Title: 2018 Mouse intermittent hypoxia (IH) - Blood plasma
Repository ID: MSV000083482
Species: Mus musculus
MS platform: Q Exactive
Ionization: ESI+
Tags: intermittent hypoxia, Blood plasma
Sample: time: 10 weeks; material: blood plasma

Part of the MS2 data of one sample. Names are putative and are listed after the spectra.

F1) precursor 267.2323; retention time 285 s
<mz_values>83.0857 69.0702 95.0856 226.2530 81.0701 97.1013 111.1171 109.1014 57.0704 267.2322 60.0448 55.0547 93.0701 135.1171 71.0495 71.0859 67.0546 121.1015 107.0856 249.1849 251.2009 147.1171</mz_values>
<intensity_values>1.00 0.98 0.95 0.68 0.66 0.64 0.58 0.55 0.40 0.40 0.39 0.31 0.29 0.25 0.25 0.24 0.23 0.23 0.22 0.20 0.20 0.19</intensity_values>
<assignment>"C6H11+" "C5H9+" "C7H11+" "" "C6H9+" "C7H13+" "C8H15+" "C8H13+" "C4H9+" "precursor" "" "C4H7+" "C7H9+" "C10H15+" "C4H7O+" "C5H11+" "C5H7+" "C9H13+" "C8H11+" "" "C16H27O2+" ""</assignment>
F2) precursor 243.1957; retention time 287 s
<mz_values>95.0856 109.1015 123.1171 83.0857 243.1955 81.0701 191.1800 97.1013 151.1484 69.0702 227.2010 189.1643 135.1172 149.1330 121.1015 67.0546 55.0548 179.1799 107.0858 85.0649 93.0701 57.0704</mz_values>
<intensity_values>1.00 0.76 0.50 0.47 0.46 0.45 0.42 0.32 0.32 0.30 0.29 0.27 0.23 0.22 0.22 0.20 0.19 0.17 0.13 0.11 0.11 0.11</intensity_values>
<assignment>"C7H11+" "C8H13+" "C9H15+" "C6H11+" "precursor" "C6H9+" "" "C7H13+" "C11H19+" "C5H9+" "" "" "" "C11H17+" "C9H13+" "C5H7+" "C4H7+" "" "C8H11+" "C5H9O+" "C7H9+" "C4H9+"</assignment>
F3) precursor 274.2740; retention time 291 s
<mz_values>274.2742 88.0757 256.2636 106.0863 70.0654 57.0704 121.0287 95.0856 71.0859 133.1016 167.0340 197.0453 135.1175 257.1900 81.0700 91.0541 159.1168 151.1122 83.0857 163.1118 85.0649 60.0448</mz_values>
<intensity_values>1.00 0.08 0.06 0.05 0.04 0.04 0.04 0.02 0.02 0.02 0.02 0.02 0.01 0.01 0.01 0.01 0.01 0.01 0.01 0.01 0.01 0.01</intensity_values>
<assignment>"precursor" "" "C16H34NO+" "" "" "C4H9+" "" "C7H11+" "C5H11+" "" "" "" "C10H15+" "" "C6H9+" "" "" "" "C6H11+" "" "C5H9O+" ""</assignment>

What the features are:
F1 (267.2323): Composition C17H31O2+; not identified further.
F2 (243.1957): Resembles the [M+H-H2O]+ spectrum of MG 16:1 (m/z 311.2581); the precursor differs by -C5H8. 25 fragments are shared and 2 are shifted. Ion formula C14H27O3+. Treat the relationship as a lead only.
F3 (274.2740): Composition C16H36NO2+; not identified further. Estimated probability 1.00.
